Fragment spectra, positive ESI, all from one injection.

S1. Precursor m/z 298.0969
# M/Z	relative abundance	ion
136.0618	999	C5H6N5+ protonated adenine
137.0641	94
164.0932	206	C7H10N5+
298.0979	115	precursor
Assignment: [M+H]+ of C11H15N5O3S: 5'-methylthioadenosine, CSCC1OC(n2cnc3c(N)ncnc32)C(O)C1O. Estimated probability 0.91. Retention time: 1.1 min.
Ranked candidates for C11H15N5O3S [M+H]+: 5'-methylthioadenosine, CSCC1OC(n2cnc3c(N)ncnc32)C(O)C1O, p=0.91; other, p=0.09

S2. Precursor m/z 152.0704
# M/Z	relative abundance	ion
92.0494	136	C6H6N+ loss of C2H4O2
93.0333	84	C6H5O+ loss of C2H5NO
110.0598	999	C6H8NO+ loss of C2H2O
111.0630	66
152.0707	103	precursor
Assignment: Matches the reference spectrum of Acetaminophen. Formula C8H9NO2, ion [M+H]+, structure CC(=O)Nc1ccc(O)cc1. The isomer 3-Acetamidophenol (CC(=O)Nc1cccc(O)c1) fits about as well. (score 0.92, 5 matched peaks). Retention time: 1.7 min.

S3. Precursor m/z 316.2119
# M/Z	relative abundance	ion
81.0702	76	C6H9+
84.0808	58	C5H10N+
95.0850	38	C7H11+
102.0912	898	C5H12NO+
115.0383	65	C5H7O3+
123.1171	202	C9H15+
124.1204	39
128.1073	69	C7H14NO+
316.2118	999	precursor
Assignment: Likely formula C16H29NO5 ([M+H]+, ion C16H30NO5+). Estimated probability 0.91. Retention time: 2.8 min.
Ranked candidates for C16H29NO5 [M+H]+: COC(=O)CCC(=O)OCCN1C(C)(C)CC(O)CC1(C)C, p=0.11; CC1(C)CC(OC(=O)CCCC(=O)O)CC(C)(C)N1CCO (in silico), p=0.03; COC(=O)CCC(=O)OC1CC(C)(C)N(CCO)C(C)(C)C1 (in silico), p=0.03; other, p=0.83

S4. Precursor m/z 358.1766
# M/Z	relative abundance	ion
70.0650	54	C4H8N+
97.0756	274	C5H9N2+
107.0484	105	C7H7O+
136.0753	250	C8H10NO+
137.0712	159	C7H9N2O+
243.1126	116	C14H15N2O2+
260.1394	517	C14H18N3O2+ loss of C5H6O2
261.0091	90
261.1437	88
312.1736	87
330.1815	122	C18H24N3O3+ loss of CO
358.1758	999	precursor
Assignment: Likely formula C19H23N3O4 ([M+H]+, ion C19H24N3O4+). Estimated probability 0.97. Retention time: 4.7 min.

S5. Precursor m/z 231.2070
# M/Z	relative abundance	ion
70.0648	305	C4H8N+
88.0753	123	C4H10NO+
91.0545	69	C7H7+
184.1696	685	C11H22NO+ loss of CH5NO
185.1720	98
213.1960	999	C12H25N2O+ loss of H2O
214.1807	183	C12H24NO2+ loss of NH3
215.1818	46
231.2067	291	precursor
Assignment: Likely formula C12H26N2O2 ([M+H]+, ion C12H27N2O2+). Estimated probability 0.91. Retention time: 5.2 min.

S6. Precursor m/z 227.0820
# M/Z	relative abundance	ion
154.0647	101	C11H8N+ loss of C2H3NO2
155.0625	64
157.0757	66	C10H9N2+ loss of C3H2O2
167.0609	42	C11H7N2+ loss of C2H4O2
181.0761	435	C12H9N2+ loss of CH2O2
182.0607	47	C12H8NO+ loss of CH3NO
185.0711	56	C11H9N2O+ loss of C2H2O
191.0603	67	C13H7N2+ loss of 2 H2O
209.0708	201	C13H9N2O+ loss of H2O
227.0814	999	precursor
Assignment: Likely formula C13H10N2O2 ([M+H]+, ion C13H11N2O2+). Estimated probability 0.99. Retention time: 6.3 min.
Ranked candidates for C13H10N2O2 [M+H]+: Sphecoline G, CC(=O)c1nc(O)cc2c1[nH]c1ccccc12, p=0.46; 4-methyl-1,10-dihydro-1,10-phenanthroline-2,9-dione, Cc1cc(=O)[nH]c2c1ccc1ccc(=O)[nH]c12, p=0.07; C=C(O)c1c[nH]c2c(=O)[nH]c3ccccc3c12, p=0.03; CC(=O)c1cc(=O)[nH]c2[nH]c3ccccc3c12 (in silico), p=0.03; other, p=0.41

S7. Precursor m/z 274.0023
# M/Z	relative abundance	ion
179.9935	165	C8H6NS2+ loss of C2H6O2S
181.0005	80
195.9884	82	C8H6NOS2+ loss of C2H6OS
207.9884	238	C9H6NOS2+ loss of CH6OS
208.9957	173	C9H7NOS2+•
211.0117	330	C9H9NOS2+•
223.0120	737	C10H9NOS2+•
224.0152	80
239.9605	98	C9H6NOS3+ loss of CH6O
240.9684	437	C9H7NOS3+•
255.9918	999	C10H10NOS3+ loss of H2O
256.9951	128
257.9880	107
274.0023	970	precursor
Assignment: Likely formula C10H11NO2S3 ([M+H]+, ion C10H12NO2S3+). Estimated probability 0.92. Retention time: 6.4 min.

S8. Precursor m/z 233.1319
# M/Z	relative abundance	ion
72.0442	71	C3H6NO+
78.0375	63	C2H8NS+
85.0648	148	C5H9O+
102.0373	133	C4H8NS+
114.0374	53	C5H8NS+
114.0914	80	C6H12NO+
120.0476	51	C4H10NOS+
132.0476	164	C5H10NOS+
149.0742	796	C5H13N2OS+ loss of C5H8O
150.0768	42
156.1018	999	C8H14NO2+ loss of C2H7NS
157.1052	94
233.1321	477	precursor
Assignment: Likely formula C10H20N2O2S ([M+H]+, ion C10H21N2O2S+). Estimated probability 0.95. Retention time: 6.5 min.
Ranked candidates for C10H20N2O2S [M+H]+: CCC(C)C(=O)NCCC(=O)NCCS (in silico), p=0.15; other, p=0.85

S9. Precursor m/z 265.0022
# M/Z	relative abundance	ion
184.9726	86	C7H5O2S2+ loss of C2H8OS
185.0092	66	C8H9OS2+ loss of CH4O2S
201.0037	135	C8H9O2S2+ loss of CH4OS
202.0107	75
213.0045	77	C9H9O2S2+ loss of H4OS
216.9447	509	C7H5O2S3+ loss of C2H8O
216.9984	146	C8H9O3S2+ loss of CH4S
230.9597	250	C8H7O2S3+ loss of CH6O
231.9678	755	C8H8O2S3+•
232.9720	117
233.9645	85
246.9908	258	C9H11O2S3+ loss of H2O
247.9962	73
265.0018	999	precursor
Assignment: Likely formula C9H12O3S3 ([M+H]+, ion C9H13O3S3+). Estimated probability 1.00. Retention time: 6.5 min.

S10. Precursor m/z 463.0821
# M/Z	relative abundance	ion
355.0582	89	C15H10ClN7O2+•
369.0733	54
370.0797	109
387.0308	194
401.0450	67
402.0509	71	C19H9ClN7O2+ loss of C2H4FN
417.0778	184	C20H11ClFN8+ loss of CH2O2
433.0356	198
447.0496	73	C20H9ClFN8O2+ loss of CH4
463.0813	999	precursor
Assignment: Formula only (level 4): C21H12ClFN8O2, [M+H]+. Retention time: 6.6 min.

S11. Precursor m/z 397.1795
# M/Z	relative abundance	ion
72.0435	55	C3H6NO+
78.0372	54	C2H8NS+
91.0538	272	C7H7+
102.0366	80	C4H8NS+
120.0471	57	C4H10NOS+
120.0810	51	C8H10N+
132.0476	102	C5H10NOS+
148.0761	102	C9H10NO+
149.0746	215	C5H13N2OS+
190.0865	294	C11H12NO2+
267.1164	999	C13H19N2O2S+
268.1200	163
379.1693	260	C19H27N2O4S+ loss of H2O
380.1735	77
Assignment: Likely formula C19H28N2O5S ([M+H]+, ion C19H29N2O5S+). Estimated probability 0.97. Retention time: 6.7 min.
Ranked candidates for C19H28N2O5S [M+H]+: CC(C)(CO)C(O)C(=O)NCCC(=O)NCCSC(=O)Cc1ccccc1 (in silico), p=0.21; other, p=0.79

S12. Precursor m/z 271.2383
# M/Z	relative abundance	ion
86.0963	543	C5H12N+
128.1069	483	C7H14NO+
145.1337	999	C7H17N2O+
146.1354	67
212.2013	94	C13H26NO+ loss of C2H5NO
229.2267	54	C13H29N2O+ loss of C2H2O
271.2377	871	precursor
Assignment: Likely formula C15H30N2O2 ([M+H]+, ion C15H31N2O2+). Estimated probability 0.99. Retention time: 7.5 min.
Ranked candidates for C15H30N2O2 [M+H]+: CCCCCCCC(=O)NCCCCCNC(C)=O (in silico), p=0.22; other, p=0.78

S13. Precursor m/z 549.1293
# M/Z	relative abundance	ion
199.0245	310
211.9958	137
227.0193	270
230.9965	150
245.9836	112
261.0070	358	C7H3F2N4O5+
291.1450	767
469.0990	84	C19H14FN8O6+ loss of C2H5FO2
473.0784	79	C20H13F2N5O7+•
487.1098	75	C19H16FN8O7+ loss of C2H3FO
501.0718	162
531.1188	132	C21H17F2N8O7+ loss of H2O
547.1136	243
549.1286	999	precursor
Assignment: Precursor ion composition C21H19F2N8O8+; no structure assigned. Retention time: 7.9 min.

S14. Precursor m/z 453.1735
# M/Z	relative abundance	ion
195.0628	227	C8H12NaO4+
281.0996	307	C12H18NaO6+
282.1027	43
363.9894	145
367.1361	86	C16H24NaO8+ loss of C4H6O2
379.0117	82
453.1728	999	precursor
Assignment: Likely formula C20H30O10 ([M+Na]+, ion C20H30NaO10+). Estimated probability 0.96. Retention time: 9.7 min.
Ranked candidates for C20H30O10 [M+Na]+: CC1CC(=O)OC(C)CC(=O)OC(C)CC(=O)OC(C)CC(=O)OC(C)CC(=O)O1, p=0.51; CCC1OC(=O)C(CC)OC(=O)C(CC)OC(=O)C(CC)OC(=O)C(CC)OC1=O, p=0.04; other, p=0.45

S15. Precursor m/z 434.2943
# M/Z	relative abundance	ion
89.0058	187	C3H5OS+
107.0159	132	C3H7O2S+
120.0112	417	C3H6NO2S+
122.0272	123	C3H8NO2S+
132.0480	107	C5H10NOS+
160.0414	142
161.0270	84	C6H9O3S+
178.0535	255	C6H12NO3S+
179.0371	999	C6H11O4S+
196.0641	870	C6H14NO4S+
326.2687	275	C19H36NO3+
358.2412	592	C19H36NO3S+ loss of C3H8O2
359.2446	96
434.2940	308	precursor
Assignment: Likely formula C22H43NO5S ([M+H]+, ion C22H44NO5S+). Class: Carboxylic acids and derivatives. Estimated probability 0.98. Retention time: 12.6 min.
Ranked candidates for C22H43NO5S [M+H]+: CCCCCCCCCCCCCCCC(=O)NC(CSCC(O)CO)C(=O)O, p=0.50; CCCCCCCCCCCCCCCC(=O)NC(CSC(CO)CO)C(=O)O, p=0.09; other, p=0.41

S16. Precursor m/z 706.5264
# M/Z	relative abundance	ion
95.0848	53	C7H11+
126.0545	99	C6H8NO2+
144.0653	105	C6H10NO3+
162.0758	370	C6H12NO4+
180.0862	512	C6H14NO5+
191.1799	94	C14H23+
204.0862	67	C8H14NO5+
222.0972	234	C8H16NO6+
688.5156	69	C41H70NO7+ loss of H2O
706.5242	999	precursor
Assignment: Likely formula C41H71NO8 ([M+H]+, ion C41H72NO8+). Estimated probability 0.98. Retention time: 14.5 min.
Ranked candidates for C41H71NO8 [M+H]+: Bacteriohop-6-enetetrol carbapseudopentose ether, CC(CCC(O)C(O)C(O)COC1C(N)C(O)C(O)C1(O)CO)C1CCC2(C)C1CCC1(C)C2CCC2C3(C)CCCC(C)(C)C3C=CC21C, p=0.43; CC(CCC(=O)C(O)C(O)COC1OC(CO)C(O)C(O)C1N)C1CCC2(C)C1CCC1(C)C2CCC2C3(C)CCCC(C)(C)C3CCC21C, p=0.05; other, p=0.52

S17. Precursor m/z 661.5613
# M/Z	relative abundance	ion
81.0701	43	C6H9+
85.1005	71	C6H13+
95.0857	126	C7H11+
97.1007	46	C7H13+
109.1008	79	C8H13+
123.1169	54	C9H15+
137.1326	43	C10H17+
239.2370	515	C16H31O+
240.2398	81
257.2468	80	C16H33O2+
313.2740	999	C19H37O3+
314.2773	224
331.2839	747	C19H39O4+
332.2880	147
Assignment: The ion is C38H77O8+. Class: Glycerolipids. Estimated probability 1.00. Retention time: 14.7 min.

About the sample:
Species: Burkholderia
Mass spectrometer: impact
Sample metadata: extract: ethyl acetate; medium: LB; genotype: hmgA variant; strain: Burkholderia cenocepacia K56-2
Dataset: Burkholderia trimethoprim LB
